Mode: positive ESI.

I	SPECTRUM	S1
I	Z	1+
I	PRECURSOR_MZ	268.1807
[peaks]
95.087 (5)
107.073 (4)
109.061 (3)
122.096 (5) [C8H12N+ (C9H10N2 lost)]
131.060 (7) [C8H7N2+ (C9H15N lost)]
132.068 (4)
133.070 (3)
134.098 (7)
145.075 (6) [C9H9N2+ (C8H13N lost)]
147.090 (63) [C9H11N2+ (C8H11N lost)]
224.136 (4)
252.148 (24)
253.155 (4)
268.181 (100) [C17H22N3+ precursor]
Interpretation: Composition C17H22N3+; not identified further. Estimated probability 0.98. Retention time: 198 s.
Structure candidates, most likely first: Auramine, CN(C)c1ccc(C(N)=C2C=CC(=[N+](C)C)C=C2)cc1 as [M]+: 0.30; CNc1ccc(C(=N)c2ccc(NC)c(C)c2)cc1C as [M+H]+: 0.04; something else: 0.66

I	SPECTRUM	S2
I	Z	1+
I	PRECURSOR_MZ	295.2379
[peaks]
79.054 (4) [C6H7+]
95.060 (4) [C5H7N2+]
109.075 (7)
121.073 (8)
136.099 (3)
166.148 (4)
179.154 (8) [C11H19N2+ (C6H12O2 lost)]
180.154 (4)
194.069 (3)
237.093 (5)
249.236 (11)
277.227 (61) [C17H29N2O+ (H2O lost)]
278.228 (5)
295.239 (100) [C17H31N2O2+ precursor]
Interpretation: Composition C17H31N2O2+; not identified further. Estimated probability 0.92. Retention time: 200 s.

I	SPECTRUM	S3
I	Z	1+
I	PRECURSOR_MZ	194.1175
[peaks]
91.053 (4)
93.068 (6)
94.069 (2)
103.054 (8) [C8H7+ (C3H9NO2 lost)]
120.080 (4) [C8H10N+ (C3H6O2 lost)]
121.065 (100) [C8H9O+ (C3H7NO lost)]
122.069 (10)
133.099 (2)
135.117 (2)
138.053 (2)
138.090 (29) [C8H12NO+ (C3H4O lost)]
139.096 (4)
148.108 (3)
194.118 (28) [C11H16NO2+ precursor]
Interpretation: Ion formula probably C11H16NO2+. May be an in-source fragment. Estimated probability 0.76. Retention time: 171 s.

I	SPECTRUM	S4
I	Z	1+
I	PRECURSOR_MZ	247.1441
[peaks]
81.072 (8)
111.081 (7) [C7H11O+ (C7H8N2O lost)]
115.053 (8)
117.057 (12) [C8H7N+•]
118.064 (32) [C8H8N+ (C6H11NO2 lost)]
121.063 (14)
143.072 (10)
144.080 (19) [C10H10N+ (C4H9NO2 lost)]
146.060 (47) [C9H8NO+ (C5H11NO lost)]
170.064 (9)
184.130 (9)
188.071 (100) [C11H10NO2+ (C3H9N lost)]
189.073 (20)
247.140 (10)
Interpretation: Composition C14H19N2O2+; not identified further. Estimated probability 1.00. Retention time: 160 s.

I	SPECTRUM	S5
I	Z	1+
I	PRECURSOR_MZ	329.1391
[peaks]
91.053 (13) [C7H7+]
93.068 (5)
98.984 (6)
105.034 (27) [C7H5O+]
106.038 (7)
117.069 (5)
119.015 (6)
119.049 (52) [C8H7O+]
123.014 (5)
125.094 (5)
130.007 (4)
149.059 (100) [C9H9O2+ (C10H12O3 lost)]
163.076 (42)
174.999 (6)
Interpretation: Likely formula C19H20O5 ([M+H]+, ion C19H21O5+). Estimated probability 0.92. Retention time: 304 s.

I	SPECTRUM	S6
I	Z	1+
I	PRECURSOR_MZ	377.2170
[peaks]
83.085 (7) [C6H11+]
93.071 (3)
97.100 (17) [C7H13+]
107.087 (3)
112.088 (2)
121.064 (4)
125.096 (27) [C8H13O+]
153.088 (3)
171.101 (57) [C9H15O3+]
172.106 (7)
189.112 (100) [C9H17O4+ (C9H16O4 lost)]
190.116 (8)
236.166 (2)
375.242 (4)
Interpretation: Composition C18H33O8+; not identified further. Class: Fatty Acyls. Estimated probability 1.00. Retention time: 181 s.

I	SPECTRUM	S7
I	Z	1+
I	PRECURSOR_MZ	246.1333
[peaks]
76.040 (1)
84.080 (1)
86.023 (34) [C3H4NO2+ (C8H16O3 lost)]
86.096 (24) [C5H12N+ (C6H8O5 lost)]
87.026 (2)
99.080 (5) [C6H11O+ (C5H9NO4 lost)]
102.053 (5)
104.033 (4)
114.018 (2)
121.065 (2)
132.029 (100) [C4H6NO4+ (C7H14O lost)]
133.032 (5)
200.128 (12) [C10H18NO3+ (CH2O2 lost)]
246.135 (7) [C11H20NO5+ precursor]
Interpretation: Likely formula C11H19NO5 ([M+H]+, ion C11H20NO5+). Class: Carboxylic acids and derivatives. Estimated probability 1.00. Retention time: 163 s.
Structure candidates for C11H19NO5 [M+H]+, most likely first: CCCCCC(=O)CC(NCC(=O)O)C(=O)O (in silico): 0.20; something else: 0.80

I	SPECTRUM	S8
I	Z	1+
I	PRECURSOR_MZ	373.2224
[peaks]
95.084 (14)
109.101 (82) [C8H13+]
110.104 (11)
119.084 (25) [C9H11+]
123.079 (12)
133.102 (16)
135.117 (76) [C10H15+]
137.096 (21) [C9H13O+]
151.148 (14) [C11H19+]
165.165 (12)
175.149 (38) [C13H19+ (C6H14O7 lost)]
193.159 (57)
211.170 (100) [C13H23O2+ (C6H10O5 lost)]
212.174 (17)
Interpretation: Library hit: CC1=C(CCC(C)OC2OC(CO)C(O)C(O)C2O)C(C)(C)CC(=O)C1; C19H32O7; [M+H]+. Could also be 3,5,5-Trimethyl-4-[3-(beta-D-glucopyranosyloxy)butyl]-2-cyclohexene-1-one (CC1=CC(=O)CC(C)(C)C1CCC(C)OC1OC(CO)C(O)C(O)C1O). Retention time: 178 s.

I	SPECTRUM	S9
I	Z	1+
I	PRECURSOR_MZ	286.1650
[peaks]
98.061 (3)
100.075 (4)
120.080 (4)
121.064 (7) [C8H9O+ (C6H15NO4 lost)]
126.054 (8) [C6H8NO2+ (C8H16O3 lost)]
128.070 (8) [C6H10NO2+ (C8H14O3 lost)]
142.085 (4)
144.065 (26) [C6H10NO3+ (C8H14O2 lost)]
154.049 (3)
172.061 (100) [C7H10NO4+ (C7H14O lost)]
173.064 (10)
240.159 (11) [C13H22NO3+ (CH2O2 lost)]
284.189 (3)
286.167 (7) [C14H24NO5+ precursor]
Interpretation: Likely formula C14H23NO5 ([M+H]+, ion C14H24NO5+). Estimated probability 0.93. Retention time: 169 s.

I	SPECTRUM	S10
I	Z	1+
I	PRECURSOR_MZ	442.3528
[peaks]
85.027 (21)
99.043 (5) [C5H7O2+]
112.088 (5)
119.087 (5)
137.135 (4)
145.050 (5) [C6H9O4+]
154.084 (4)
227.067 (4)
229.143 (4) [C12H21O4+]
247.020 (4)
365.279 (4)
439.281 (7)
440.282 (21)
442.355 (100) [C25H48NO5+ precursor]
Interpretation: acylcarnitine; CAR 18:1;O; C25H47NO5; [M+H]+. Retention time: 296 s.

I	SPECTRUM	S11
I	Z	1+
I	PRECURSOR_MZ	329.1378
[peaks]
153.069 (18) [C12H9+ (C7H12O5 lost)]
165.070 (30) [C13H9+ (C6H12O5 lost)]
189.070 (25)
191.084 (20) [C15H11+ (C4H10O5 lost)]
195.079 (21) [C14H11O+ (C5H10O4 lost)]
211.075 (58) [C14H11O2+ (C5H10O3 lost)]
218.073 (18)
219.079 (47) [C16H11O+ (C3H10O4 lost)]
237.091 (100) [C16H13O2+ (C3H8O3 lost)]
238.096 (23)
241.087 (32)
275.107 (28) [C19H15O2+ (3 H2O lost)]
293.118 (31)
311.127 (66) [C19H19O4+ (H2O lost)]
Interpretation: Likely formula C19H20O5 ([M+H]+, ion C19H21O5+). Estimated probability 0.93. Retention time: 178 s.

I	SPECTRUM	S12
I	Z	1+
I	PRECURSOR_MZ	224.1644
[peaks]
107.084 (11)
118.066 (5) [C8H8N+ (C5H14O2 lost)]
122.095 (5)
125.096 (16) [C8H13O+ (C5H9NO lost)]
132.081 (8)
134.097 (100) [C9H12N+ (C4H10O2 lost)]
135.099 (14)
143.106 (56) [C8H15O2+ (C5H7N lost)]
144.109 (6)
146.096 (6) [C10H12N+ (C3H10O2 lost)]
188.143 (19) [C13H18N+ (2 H2O lost)]
206.155 (40)
207.155 (8)
224.167 (24) [C13H22NO2+ precursor]
Interpretation: Likely formula C13H21NO2 ([M+H]+, ion C13H22NO2+). Estimated probability 0.94. Retention time: 214 s.

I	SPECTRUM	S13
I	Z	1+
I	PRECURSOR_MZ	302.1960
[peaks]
81.070 (6) [C6H9+]
86.023 (25) [C3H4NO2+]
96.082 (15)
112.089 (6)
112.112 (7) [C7H14N+ (C8H14O5 lost)]
121.066 (9)
124.074 (7)
132.028 (100) [C4H6NO4+ (C11H22O lost)]
142.085 (24) [C7H12NO2+ (C8H16O3 lost)]
180.105 (14)
188.091 (72) [C8H14NO4+ (C7H14O lost)]
256.191 (37) [C14H26NO3+ (CH2O2 lost)]
257.197 (7)
302.194 (12) [C15H28NO5+ precursor]
Interpretation: Likely formula C15H27NO5 ([M+H]+, ion C15H28NO5+). Estimated probability 0.95. Retention time: 178 s.

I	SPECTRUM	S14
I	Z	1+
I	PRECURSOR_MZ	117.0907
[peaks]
75.044 (12) [C3H7O2+ (C3H6 lost)]
76.047 (3)
76.929 (3)
83.049 (8) [C5H7O+ (CH6O lost)]
87.044 (25) [C4H7O2+ (C2H6 lost)]
88.045 (3)
89.059 (74) [C4H9O2+ (C2H4 lost)]
95.048 (2)
97.064 (4)
101.022 (1)
101.057 (2)
117.091 (100) [C6H13O2+ precursor]
Interpretation: Likely formula C6H12O2 ([M+H]+, ion C6H13O2+). Estimated probability 0.98. Retention time: 194 s.
Structure candidates for C6H12O2 [M+H]+, most likely first: hexanoate, CCCCCC(=O)O: 0.37; 4-Methylvaleric acid, CC(C)CCC(=O)O: 0.07; 2-Methylvaleric Acid, CCCC(C)C(=O)O: 0.04; 2,2-dimethylbutyric acid, CCC(C)(C)C(=O)O: 0.03; 2-ethylbutyric acid, CCC(CC)C(=O)O: 0.03; something else: 0.46

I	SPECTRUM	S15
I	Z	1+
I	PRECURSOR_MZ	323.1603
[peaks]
115.054 (4)
117.069 (4)
143.072 (7)
144.081 (100) [C10H10N+ (C6H13NO5 lost)]
145.084 (9)
161.108 (5)
174.075 (6) [C7H12NO4+ (C9H11NO lost)]
185.107 (10) [C12H13N2+ (C4H10O5 lost)]
276.123 (8) [C15H18NO4+ (CH5NO lost)]
277.098 (3)
288.124 (6) [C16H18NO4+ (H2O + NH3 lost)]
305.149 (31) [C16H21N2O4+ (H2O lost)]
306.151 (4)
323.161 (10) [C16H23N2O5+ precursor]
Interpretation: Likely formula C16H22N2O5 ([M+H]+, ion C16H23N2O5+). Estimated probability 0.96. Retention time: 157 s.
Structure candidates for C16H22N2O5 [M+H]+, most likely first: OCC1OC(O)C(NCCc2c[nH]c3ccccc23)C(O)C1O (in silico): 0.12; NCCc1cn(C2OC(CO)C(O)C(O)C2O)c2ccccc12: 0.06; OCC1OC(NCCc2c[nH]c3ccccc23)C(O)C(O)C1O (in silico): 0.04; something else: 0.78

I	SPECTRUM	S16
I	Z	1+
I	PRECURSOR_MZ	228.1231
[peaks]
84.043 (3)
95.060 (3)
98.058 (3)
108.044 (3)
114.055 (15) [C5H8NO2+ (C6H10O2 lost)]
115.058 (5)
122.088 (2)
126.055 (11) [C6H8NO2+ (C5H10O2 lost)]
129.058 (2)
140.070 (7) [C7H10NO2+ (C4H8O2 lost)]
182.117 (100) [C10H16NO2+ (CH2O2 lost)]
183.121 (12)
206.075 (2)
209.151 (2)
Interpretation: Likely formula C11H17NO4 ([M+H]+, ion C11H18NO4+). Class: Carboxylic acids and derivatives. Estimated probability 0.96. Retention time: 184 s.
Structure candidates for C11H17NO4 [M+H]+, most likely first: 2-(2,6-dioxopiperidin-1-yl)-4-methylpentanoic acid, CC(C)CC(C(=O)O)N1C(=O)CCCC1=O: 0.14; 2-(2,6-dioxopiperidin-1-yl)-3-methylpentanoic acid, CCC(C)C(C(=O)O)N1C(=O)CCCC1=O: 0.14; 2-(2,6-dioxopiperidin-1-yl)hexanoic acid, CCCCC(C(=O)O)N1C(=O)CCCC1=O: 0.08; something else: 0.64

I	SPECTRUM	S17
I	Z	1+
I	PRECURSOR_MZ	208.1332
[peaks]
77.037 (4) [C6H5+ (C6H13NO2 lost)]
81.069 (2)
91.055 (4) [C7H7+ (C5H11NO2 lost)]
93.067 (3)
103.053 (7) [C8H7+ (C4H11NO2 lost)]
105.034 (3)
121.064 (100) [C8H9O+ (C4H9NO lost)]
122.067 (6)
123.080 (5) [C8H11O+ (C4H7NO lost)]
138.092 (42) [C8H12NO+ (C4H6O lost)]
139.092 (2)
151.113 (4)
162.093 (2)
208.132 (21) [C12H18NO2+ precursor]
Interpretation: Composition C12H18NO2+; not identified further. Estimated probability 1.00. Retention time: 179 s.

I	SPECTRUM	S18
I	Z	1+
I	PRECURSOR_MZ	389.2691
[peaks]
79.054 (4) [C6H7+]
81.071 (6) [C6H9+]
95.084 (5)
105.069 (27) [C8H9+]
106.073 (4)
121.065 (8) [C8H9O+]
133.101 (4) [C10H13+]
135.115 (7)
147.115 (5)
157.103 (5)
159.115 (6)
353.246 (9) [C24H33O2+ (2 H2O lost)]
371.259 (6)
389.270 (100) [C24H37O4+ precursor]
Interpretation: Composition C24H37O4+; not identified further. Class: Steroids and steroid derivatives. Estimated probability 0.97. Retention time: 247 s.
Structure candidates for C24H36O4 [M+H]+, most likely first: CC1CCC2(C)C(CCC3C2CC(O)C2(C)C(C4=CC(=O)OC4)CCC32O)C1: 0.05; 3,12-Diketocholanic acid, CC(CCC(=O)O)C1CCC2C3CCC4CC(=O)CCC4(C)C3CC(=O)C12C: 0.05; something else: 0.90

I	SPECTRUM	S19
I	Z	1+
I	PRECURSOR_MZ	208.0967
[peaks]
95.085 (4)
103.055 (5) [C8H7+ (C3H7NO3 lost)]
120.049 (2)
120.080 (100) [C8H10N+ phenylalanine immonium]
121.084 (6)
133.088 (2)
134.097 (2)
148.112 (9)
149.059 (3) [C9H9O2+ (piece *C(Cc1ccccc1)C(=O)O)]
162.091 (32) [C10H12NO+ (CH2O2 lost)]
163.093 (2)
166.087 (52) [C9H12NO2+ (C2H2O lost)]
167.090 (4)
208.099 (3)
Interpretation: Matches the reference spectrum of N-acetylphenylalanine. Formula C11H13NO3, ion [M+H]+, structure CC(=O)NC(Cc1ccccc1)C(=O)O. Isomers are not excluded. Retention time: 174 s.

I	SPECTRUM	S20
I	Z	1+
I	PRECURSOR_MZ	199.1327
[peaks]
79.054 (9) [C6H7+ (C5H12O3 lost)]
81.071 (7)
83.049 (10) [C5H7O+ (C6H12O2 lost)]
83.086 (40) [C6H11+ (C5H8O3 lost)]
93.070 (12) [C7H9+ (C4H10O3 lost)]
97.102 (100) [C7H13+ (C4H6O3 lost)]
98.102 (10)
107.085 (26) [C8H11+ (C3H8O3 lost)]
109.102 (6)
125.096 (90) [C8H13O+ (C3H6O2 lost)]
126.101 (9)
135.079 (17)
143.109 (13)
153.091 (17) [C9H13O2+ (C2H6O lost)]
Interpretation: Composition C11H19O3+; not identified further. Estimated probability 1.00. Retention time: 221 s.
Structure candidates for C11H20O4 [M+H-H2O]+, most likely first: azelaic acid monoethyl ester, CCOC(=O)CCCCCCCC(=O)O: 0.30; something else: 0.70

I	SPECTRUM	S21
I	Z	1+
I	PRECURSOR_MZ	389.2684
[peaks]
133.101 (18) [C10H13+]
145.099 (12)
157.101 (27) [C12H13+]
163.113 (11)
197.133 (12) [C15H17+ (C9H20O4 lost)]
209.132 (11) [C16H17+ (C8H20O4 lost)]
245.153 (16) [C16H21O2+ (C8H16O2 lost)]
265.162 (12)
271.166 (12)
317.227 (14)
335.238 (45)
353.247 (100) [C24H33O2+ (2 H2O lost)]
371.256 (48)
389.270 (22) [C24H37O4+ precursor]
Interpretation: Composition C24H37O4+; not identified further. Class: Steroids and steroid derivatives. Estimated probability 1.00. Retention time: 220 s.
Structure candidates, most likely first: 3,12-Diketocholanic acid, CC(CCC(=O)O)C1CCC2C3CCC4CC(=O)CCC4(C)C3CC(=O)C12C as [M+H]+: 0.14; 7-Ketodeoxycholic acid, CC(CCC(=O)O)C1CCC2C3C(=O)CC4CC(O)CCC4(C)C3CC(O)C12C as [M+H-H2O]+: 0.10; CC(CCC(=O)O)C1CCC2C3C(O)C(O)C4CC(O)CCC4(C)C3CC(O)C12C as [M+H-2H2O]+: 0.04; something else: 0.72

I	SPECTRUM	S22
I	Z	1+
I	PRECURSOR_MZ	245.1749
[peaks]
97.065 (16) [C6H9O+ (C7H16O3 lost)]
107.085 (32) [C8H11+ (C5H14O4 lost)]
109.100 (15) [C8H13+ (C5H12O4 lost)]
111.030 (14)
121.100 (17) [C9H13+ (C4H12O4 lost)]
135.117 (62) [C10H15+ (C3H10O4 lost)]
136.121 (13)
145.105 (24)
153.127 (77) [C10H17O+ (C3H8O3 lost)]
163.111 (36) [C11H15O+ (C2H10O3 lost)]
181.125 (18)
199.170 (18)
227.169 (13)
245.174 (100) [C13H25O4+ precursor]
Interpretation: Composition C13H25O4+; not identified further. Estimated probability 0.98. Retention time: 260 s.

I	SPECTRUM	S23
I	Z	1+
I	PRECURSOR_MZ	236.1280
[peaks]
79.053 (1)
91.053 (1)
103.053 (3) [C8H7+ (C5H11NO3 lost)]
106.068 (1)
107.046 (1)
120.080 (100) [C8H10N+ phenylalanine immonium]
121.082 (12)
149.060 (2) [C9H9O2+ (piece *C(Cc1ccccc1)C(=O)O)]
166.086 (67) [C9H12NO2+ (piece *NC(Cc1ccccc1)C(=O)O)]
167.090 (8)
190.123 (6) [C12H16NO+ (CH2O2 lost)]
218.192 (1)
220.139 (1)
236.129 (2) [C13H18NO3+ precursor]
Interpretation: Putatively Phe-C4:0 (C13H17NO3, [M+H]+): c1ccccc1CC(NC(=O)CCC)C(=O)O. Retention time: 191 s.

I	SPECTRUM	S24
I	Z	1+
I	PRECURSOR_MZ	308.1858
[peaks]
77.040 (2)
93.070 (5) [C7H9+]
99.079 (3)
121.064 (100) [C8H9O+ (C9H17NO3 lost)]
122.068 (10)
137.045 (19)
148.075 (16) [C9H10NO+ (C8H16O3 lost)]
149.077 (3)
153.040 (5)
194.081 (73) [C10H12NO3+ (C7H14O lost)]
195.084 (6)
211.076 (4)
263.102 (3)
308.186 (19) [C17H26NO4+ precursor]
Interpretation: Likely formula C17H25NO4 ([M+H]+, ion C17H26NO4+). Estimated probability 0.97. Retention time: 180 s.
Structure candidates for C17H25NO4 [M+H]+, most likely first: CCCCCC(=O)CC(NCCc1ccc(O)cc1)C(=O)O (in silico): 0.17; something else: 0.83

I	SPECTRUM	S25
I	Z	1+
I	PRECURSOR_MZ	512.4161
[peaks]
81.069 (12) [C6H9+]
85.101 (20) [C6H13+]
89.059 (100) [C4H9O2+]
99.116 (21) [C7H15+]
133.087 (69) [C6H13O3+]
177.114 (42) [C11H15NO+•]
221.136 (10)
257.251 (12)
283.179 (9)
327.208 (30)
495.390 (42) [C26H55O8+ (NH3 lost)]
496.400 (13)
497.346 (9)
512.410 (9) [C26H58NO8+ precursor]
Interpretation: Composition C26H58NO8+; not identified further. Estimated probability 0.98. Retention time: 349 s.

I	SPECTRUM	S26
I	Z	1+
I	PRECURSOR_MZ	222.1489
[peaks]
77.039 (18)
80.062 (12)
91.054 (13) [C7H7+ (C6H13NO2 lost)]
94.039 (6)
103.053 (17) [C8H7+ (C5H13NO2 lost)]
105.036 (7)
105.066 (15)
116.029 (8)
121.064 (100) [C8H9O+ (C5H11NO lost)]
122.065 (9)
138.090 (27)
187.080 (7)
211.095 (6)
222.148 (32) [C13H20NO2+ precursor]
Interpretation: Composition C13H20NO2+; not identified further. Estimated probability 0.99. Retention time: 192 s.

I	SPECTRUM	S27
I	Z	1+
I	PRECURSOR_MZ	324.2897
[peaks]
79.054 (24) [C6H7+]
81.070 (58) [C6H9+]
83.085 (29) [C6H11+]
93.070 (17) [C7H9+]
95.085 (57) [C7H11+]
109.101 (24) [C8H13+]
245.228 (17)
247.244 (27)
263.237 (19) [C18H31O+ (C2H7NO lost)]
265.254 (43)
283.263 (18) [C18H35O2+ (C2H3N lost)]
306.280 (27)
307.266 (43)
324.290 (100) [C20H38NO2+ precursor]
Interpretation: Composition C20H38NO2+; not identified further. Estimated probability 1.00. Retention time: 355 s.

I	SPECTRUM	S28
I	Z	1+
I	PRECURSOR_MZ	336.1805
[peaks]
103.051 (7)
115.052 (4)
120.081 (5) [C8H10N+]
121.068 (5)
130.065 (100) [C9H8N+]
131.049 (5) [C9H7O+]
131.068 (11)
176.070 (94) [C10H10NO2+ (C8H16O3 lost)]
177.075 (8)
192.102 (8) [C11H14NO2+ (C7H12O3 lost)]
222.075 (70) [C11H12NO4+ (C7H14O lost)]
290.174 (15) [C17H24NO3+ (CH2O2 lost)]
291.178 (5)
336.184 (11)
Interpretation: Likely formula C18H25NO5 ([M+H]+, ion C18H26NO5+). Estimated probability 0.96. Retention time: 183 s.
Structure candidates for C18H25NO5 [M+H]+, most likely first: CCCCCC(=O)CC(NC(Cc1ccccc1)C(=O)O)C(=O)O (in silico): 0.17; something else: 0.83

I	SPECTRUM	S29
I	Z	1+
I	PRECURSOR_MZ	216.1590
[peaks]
85.065 (13) [C5H9O+ (C6H13NO2 lost)]
86.096 (100) [C5H12N+ (C6H10O3 lost)]
87.099 (10)
88.045 (8)
105.034 (9) [C7H5O+ (C4H17NO2 lost)]
109.102 (21) [C8H13+ (C3H9NO3 lost)]
123.080 (7) [C8H11O+ (C3H11NO2 lost)]
123.118 (7)
132.103 (82)
133.102 (13)
157.109 (9)
163.122 (9)
181.121 (12) [C11H17O2+ (H2O + NH3 lost)]
199.077 (10)
Interpretation: Composition C11H22NO3+; not identified further. Estimated probability 0.90. Retention time: 199 s.

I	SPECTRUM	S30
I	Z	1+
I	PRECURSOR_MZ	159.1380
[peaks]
75.042 (9)
81.070 (15) [C6H9+ (C3H10O2 lost)]
89.059 (53)
97.991 (16)
99.036 (9)
100.078 (8)
103.075 (59) [C5H11O2+ (C4H8 lost)]
115.057 (11)
117.091 (24) [C6H13O2+ (C3H6 lost)]
118.082 (10)
139.027 (10)
139.112 (14)
141.116 (8)
159.138 (100) [C9H19O2+ precursor]
Interpretation: Likely formula C9H18O2 ([M+H]+, ion C9H19O2+). Estimated probability 0.95. Retention time: 264 s.
Structure candidates for C9H18O2 [M+H]+, most likely first: Methyl n-octanoate, CCCCCCCC(=O)OC: 0.26; Perlargonic acid, CCCCCCCCC(=O)O: 0.19; methyl 5-methylheptanoate, CCC(C)CCCC(=O)OC: 0.05; something else: 0.50

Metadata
Species: Homo sapiens
MS platform: maXis
Study design: Longitudinal fecal metabolomics of human infant stool samples collected at about months of age. The design is observational, with sample groups such as delivery mode (C-section or vaginal) and recent antibiotic use.
Preparation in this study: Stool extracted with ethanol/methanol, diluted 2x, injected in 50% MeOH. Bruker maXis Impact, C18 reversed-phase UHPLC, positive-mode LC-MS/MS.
Sample: clinical group: vaginal birth; treatment: antibiotic use within <1 week; extract: 90% EtOH; material: stool
Study: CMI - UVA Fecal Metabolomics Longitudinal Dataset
Keywords: CMI, GNPS, Fecal, Metabolomics
Accession: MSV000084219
